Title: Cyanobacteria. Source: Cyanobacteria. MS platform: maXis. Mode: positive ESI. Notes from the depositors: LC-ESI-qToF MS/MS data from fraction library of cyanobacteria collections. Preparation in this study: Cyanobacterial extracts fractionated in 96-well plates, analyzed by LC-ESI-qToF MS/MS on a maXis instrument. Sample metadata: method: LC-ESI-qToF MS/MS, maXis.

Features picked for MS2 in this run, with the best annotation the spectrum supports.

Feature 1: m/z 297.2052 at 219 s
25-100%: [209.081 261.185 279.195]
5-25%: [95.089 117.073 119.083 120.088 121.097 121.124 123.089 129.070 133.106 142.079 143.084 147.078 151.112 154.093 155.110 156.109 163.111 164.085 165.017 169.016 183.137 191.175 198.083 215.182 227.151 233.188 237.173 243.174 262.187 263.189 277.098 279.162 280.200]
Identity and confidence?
The ion is C17H29O4+. (p = 0.93).
Peak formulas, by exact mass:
  m/z 129.070 C10H9+
  m/z 143.084 C11H11+
  m/z 151.112 C10H15O+
  m/z 163.111 C11H15O+
  m/z 183.137 C11H19O2+
  m/z 215.182 C16H23+ (CH6O4 lost)
  m/z 233.188 C16H25O+ (CH2O2 + H2O lost)
  m/z 243.174 C17H23O+ (3 H2O lost)
  m/z 261.185 C17H25O2+ (2 H2O lost)
  m/z 279.195 C17H27O3+ (H2O lost)

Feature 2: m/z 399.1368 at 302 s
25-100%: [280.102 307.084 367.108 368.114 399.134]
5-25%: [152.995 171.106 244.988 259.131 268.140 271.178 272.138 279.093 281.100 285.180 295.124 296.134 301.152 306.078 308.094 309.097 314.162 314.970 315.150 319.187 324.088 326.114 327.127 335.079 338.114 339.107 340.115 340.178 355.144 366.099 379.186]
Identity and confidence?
C24H19N2O4+; most likely C24H18N2O4 as [M+H]+. No structure assigned. (p = 0.90).
Peak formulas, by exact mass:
  m/z 279.093 C20H11N2+
  m/z 295.124 C21H15N2+
  m/z 306.078 C18H12NO4+ (C6H7N lost)
  m/z 315.150 C21H19N2O+ (C3O3 lost)
  m/z 326.114 C22H16NO2+ (C2H3NO2 lost)
  m/z 338.114 C23H16NO2+ (CH3NO2 lost)
  m/z 355.144 C23H19N2O2+ (CO2 lost)
  m/z 367.108 C23H15N2O3+ (CH4O lost)
  m/z 399.134 precursor

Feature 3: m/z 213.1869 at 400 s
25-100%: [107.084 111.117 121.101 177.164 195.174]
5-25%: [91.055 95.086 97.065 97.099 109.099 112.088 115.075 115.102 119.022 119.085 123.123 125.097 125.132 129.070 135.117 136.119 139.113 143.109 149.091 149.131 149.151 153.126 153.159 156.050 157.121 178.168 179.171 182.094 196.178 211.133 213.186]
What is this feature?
The ion is C13H25O2+. Class: Lactones. (p = 0.99).
Peak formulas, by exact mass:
  m/z 91.055 C7H7+
  m/z 95.086 C7H11+
  m/z 97.065 C6H9O+
  m/z 97.099 C7H13+
  m/z 107.084 C8H11+
  m/z 109.099 C8H13+
  m/z 111.117 C8H15+
  m/z 115.075 C6H11O2+ (C7H14 lost)
  m/z 125.097 C8H13O+ (C5H12O lost)
  m/z 125.132 C9H17+ (C4H8O2 lost)
  m/z 135.117 C10H15+ (C3H10O2 lost)
  m/z 139.113 C9H15O+ (C4H10O lost)
  m/z 149.131 C11H17+ (C2H8O2 lost)
  m/z 153.126 C10H17O+ (C3H8O lost)
  m/z 157.121 C9H17O2+ (C4H8 lost)
  m/z 177.164 C13H21+ (2 H2O lost)
  m/z 195.174 C13H23O+ (H2O lost)
  m/z 213.186 precursor
